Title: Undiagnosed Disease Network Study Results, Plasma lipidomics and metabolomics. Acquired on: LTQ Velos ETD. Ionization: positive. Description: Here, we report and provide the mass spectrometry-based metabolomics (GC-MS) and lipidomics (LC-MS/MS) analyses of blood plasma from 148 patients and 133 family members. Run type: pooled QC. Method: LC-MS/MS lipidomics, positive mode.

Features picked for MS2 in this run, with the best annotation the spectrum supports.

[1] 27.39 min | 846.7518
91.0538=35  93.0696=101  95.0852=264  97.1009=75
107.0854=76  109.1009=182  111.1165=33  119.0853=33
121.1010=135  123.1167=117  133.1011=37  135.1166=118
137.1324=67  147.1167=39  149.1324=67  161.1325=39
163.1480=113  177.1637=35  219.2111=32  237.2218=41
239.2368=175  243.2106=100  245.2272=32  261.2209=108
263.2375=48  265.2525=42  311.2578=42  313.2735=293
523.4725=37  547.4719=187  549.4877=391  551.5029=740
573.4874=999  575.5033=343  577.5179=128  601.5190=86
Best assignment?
Lipid: TG 50:3 (C53H96O6, [M+NH4]+).
Assigned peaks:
601.5190 = C39H69O4+
577.5179 = C37H69O4+
575.5033 = C37H67O4+
573.4874 = C37H65O4+
551.5029 = C35H67O4+
549.4877 = C35H65O4+
547.4719 = C35H63O4+
313.2735 = C19H37O3+
311.2578 = C19H35O3+
265.2525 = C18H33O+
263.2375 = C18H31O+
261.2209 = C18H29O+
243.2106 = C18H27+
239.2368 = C16H31O+
237.2218 = C16H29O+
163.1480 = C12H19+
149.1324 = C11H17+
137.1324 = C10H17+
135.1166 = C10H15+
123.1167 = C9H15+
121.1010 = C9H13+
109.1009 = C8H13+
107.0854 = C8H11+
97.1009 = C7H13+
95.0852 = C7H11+
93.0696 = C7H9+

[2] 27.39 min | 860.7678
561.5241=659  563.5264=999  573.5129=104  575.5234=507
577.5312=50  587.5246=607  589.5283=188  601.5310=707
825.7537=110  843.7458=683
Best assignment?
Composition C54H102NO6+; not identified further. Likely class: Glycerolipids. Confidence 0.92.
Assigned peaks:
843.7458 = C54H99O6+ (NH3 lost)
825.7537 = C54H99NO4+•
587.5246 = C35H71O6+
575.5234 = C34H71O6+
573.5129 = C37H67NO3+•
561.5241 = C37H69O3+

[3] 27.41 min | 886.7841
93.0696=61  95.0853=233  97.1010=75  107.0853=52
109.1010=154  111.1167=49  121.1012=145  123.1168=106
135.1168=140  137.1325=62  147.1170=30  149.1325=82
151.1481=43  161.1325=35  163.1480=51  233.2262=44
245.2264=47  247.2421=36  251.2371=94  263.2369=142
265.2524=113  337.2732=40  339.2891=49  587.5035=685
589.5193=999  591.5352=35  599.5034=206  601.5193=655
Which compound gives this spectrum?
[M+NH4]+ of TG 53:4, C56H100O6 (rule-based lipid annotation).
Assigned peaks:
601.5193 = C39H69O4+
599.5034 = C39H67O4+
589.5193 = C38H69O4+
587.5035 = C38H67O4+
339.2891 = C21H39O3+
337.2732 = C21H37O3+
265.2524 = C18H33O+
263.2369 = C18H31O+
251.2371 = C17H31O+
245.2264 = C18H29+
233.2262 = C17H29+
163.1480 = C12H19+
151.1481 = C11H19+
149.1325 = C11H17+
137.1325 = C10H17+
135.1168 = C10H15+
123.1168 = C9H15+
121.1012 = C9H13+
111.1167 = C8H15+
109.1010 = C8H13+
107.0853 = C8H11+
97.1010 = C7H13+
95.0853 = C7H11+
93.0696 = C7H9+

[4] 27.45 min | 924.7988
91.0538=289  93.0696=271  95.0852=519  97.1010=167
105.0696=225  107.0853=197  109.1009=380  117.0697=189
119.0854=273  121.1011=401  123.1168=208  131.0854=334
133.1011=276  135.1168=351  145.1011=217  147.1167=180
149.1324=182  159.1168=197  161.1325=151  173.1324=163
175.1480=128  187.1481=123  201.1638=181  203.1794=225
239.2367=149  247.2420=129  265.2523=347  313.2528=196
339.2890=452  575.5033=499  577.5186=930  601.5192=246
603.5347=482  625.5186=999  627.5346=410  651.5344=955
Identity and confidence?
Level 3: TG 56:6 | C59H102O6 | [M+NH4]+.
Assigned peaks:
651.5344 = C43H71O4+
627.5346 = C41H71O4+
625.5186 = C41H69O4+
603.5347 = C39H71O4+
601.5192 = C39H69O4+
577.5186 = C37H69O4+
575.5033 = C37H67O4+
339.2890 = C21H39O3+
313.2528 = C22H33O+
265.2523 = C18H33O+
247.2420 = C18H31+
239.2367 = C16H31O+
203.1794 = C15H23+
201.1638 = C15H21+
187.1481 = C14H19+
175.1480 = C13H19+
173.1324 = C13H17+
161.1325 = C12H17+
159.1168 = C12H15+
149.1324 = C11H17+
147.1167 = C11H15+
145.1011 = C11H13+
135.1168 = C10H15+
133.1011 = C10H13+
131.0854 = C10H11+
123.1168 = C9H15+
121.1011 = C9H13+
119.0854 = C9H11+
117.0697 = C9H9+
109.1009 = C8H13+
107.0853 = C8H11+
105.0696 = C8H9+
97.1010 = C7H13+
95.0852 = C7H11+
93.0696 = C7H9+
91.0538 = C7H7+

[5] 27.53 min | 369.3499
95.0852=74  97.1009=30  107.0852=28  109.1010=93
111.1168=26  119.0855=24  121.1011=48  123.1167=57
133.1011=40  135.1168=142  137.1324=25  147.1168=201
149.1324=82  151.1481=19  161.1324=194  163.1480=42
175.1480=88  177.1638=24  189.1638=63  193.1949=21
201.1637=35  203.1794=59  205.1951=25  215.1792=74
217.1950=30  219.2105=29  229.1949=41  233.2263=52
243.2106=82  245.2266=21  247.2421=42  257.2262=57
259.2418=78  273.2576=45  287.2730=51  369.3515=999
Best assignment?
Composition C27H45+; not identified further. Likely class: Steroids and steroid derivatives. Confidence 1.00.
Assigned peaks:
369.3515 = C27H45+ precursor
287.2730 = C21H35+ (C6H10 lost)
273.2576 = C20H33+ (C7H12 lost)
259.2418 = C19H31+
257.2262 = C19H29+
247.2421 = C18H31+
245.2266 = C18H29+
243.2106 = C18H27+
233.2263 = C17H29+
229.1949 = C17H25+
219.2105 = C16H27+
217.1950 = C16H25+
215.1792 = C16H23+
205.1951 = C15H25+
203.1794 = C15H23+
201.1637 = C15H21+
193.1949 = C14H25+
189.1638 = C14H21+
177.1638 = C13H21+
175.1480 = C13H19+
163.1480 = C12H19+
161.1324 = C12H17+
151.1481 = C11H19+
149.1324 = C11H17+
147.1168 = C11H15+
137.1324 = C10H17+
135.1168 = C10H15+
133.1011 = C10H13+
123.1167 = C9H15+
121.1011 = C9H13+
119.0855 = C9H11+
111.1168 = C8H15+
109.1010 = C8H13+
107.0852 = C8H11+
97.1009 = C7H13+
95.0852 = C7H11+

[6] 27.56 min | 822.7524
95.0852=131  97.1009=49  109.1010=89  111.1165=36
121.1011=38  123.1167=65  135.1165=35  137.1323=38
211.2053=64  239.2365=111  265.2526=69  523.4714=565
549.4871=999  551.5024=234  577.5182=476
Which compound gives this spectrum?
Lipid: TG 48:1 (C51H96O6, [M+NH4]+).
Assigned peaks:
577.5182 = C37H69O4+
551.5024 = C35H67O4+
549.4871 = C35H65O4+
523.4714 = C33H63O4+
265.2526 = C18H33O+
239.2365 = C16H31O+
211.2053 = C14H27O+
123.1167 = C9H15+
109.1010 = C8H13+
97.1009 = C7H13+
95.0852 = C7H11+

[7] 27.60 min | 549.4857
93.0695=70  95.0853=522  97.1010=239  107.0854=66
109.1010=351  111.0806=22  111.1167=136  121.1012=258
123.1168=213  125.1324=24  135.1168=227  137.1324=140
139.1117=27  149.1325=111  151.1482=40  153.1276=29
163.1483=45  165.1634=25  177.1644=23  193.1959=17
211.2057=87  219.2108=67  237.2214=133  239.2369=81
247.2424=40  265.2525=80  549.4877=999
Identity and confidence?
Composition C35H65O4+; not identified further. Likely class: Glycerolipids. Confidence 0.99.
Assigned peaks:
549.4877 = C35H65O4+ precursor
265.2525 = C18H33O+
247.2424 = C18H31+
239.2369 = C16H31O+
237.2214 = C16H29O+
219.2108 = C16H27+
211.2057 = C14H27O+
177.1644 = C13H21+
165.1634 = C12H21+
163.1483 = C12H19+
153.1276 = C10H17O+
151.1482 = C11H19+
149.1325 = C11H17+
139.1117 = C9H15O+
137.1324 = C10H17+
135.1168 = C10H15+
125.1324 = C9H17+
123.1168 = C9H15+
121.1012 = C9H13+
111.1167 = C8H15+
111.0806 = C7H11O+
109.1010 = C8H13+
107.0854 = C8H11+
97.1010 = C7H13+
95.0853 = C7H11+
93.0695 = C7H9+

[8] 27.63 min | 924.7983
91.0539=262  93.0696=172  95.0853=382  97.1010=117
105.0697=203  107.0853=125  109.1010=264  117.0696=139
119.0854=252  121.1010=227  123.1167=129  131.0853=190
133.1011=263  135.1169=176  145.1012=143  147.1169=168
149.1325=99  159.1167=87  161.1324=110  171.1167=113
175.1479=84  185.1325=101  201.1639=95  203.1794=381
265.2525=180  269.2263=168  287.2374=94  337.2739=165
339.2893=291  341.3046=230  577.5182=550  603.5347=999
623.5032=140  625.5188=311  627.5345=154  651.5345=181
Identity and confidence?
triacylglycerol; TG 56:6; C59H102O6; [M+NH4]+.
Assigned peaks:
651.5345 = C43H71O4+
627.5345 = C41H71O4+
625.5188 = C41H69O4+
623.5032 = C41H67O4+
603.5347 = C39H71O4+
577.5182 = C37H69O4+
341.3046 = C21H41O3+
339.2893 = C21H39O3+
337.2739 = C21H37O3+
287.2374 = C20H31O+
269.2263 = C20H29+
265.2525 = C18H33O+
203.1794 = C15H23+
201.1639 = C15H21+
185.1325 = C14H17+
175.1479 = C13H19+
171.1167 = C13H15+
161.1324 = C12H17+
159.1167 = C12H15+
149.1325 = C11H17+
147.1169 = C11H15+
145.1012 = C11H13+
135.1169 = C10H15+
133.1011 = C10H13+
131.0853 = C10H11+
123.1167 = C9H15+
121.1010 = C9H13+
119.0854 = C9H11+
117.0696 = C9H9+
109.1010 = C8H13+
107.0853 = C8H11+
105.0697 = C8H9+
97.1010 = C7H13+
95.0853 = C7H11+
93.0696 = C7H9+
91.0539 = C7H7+
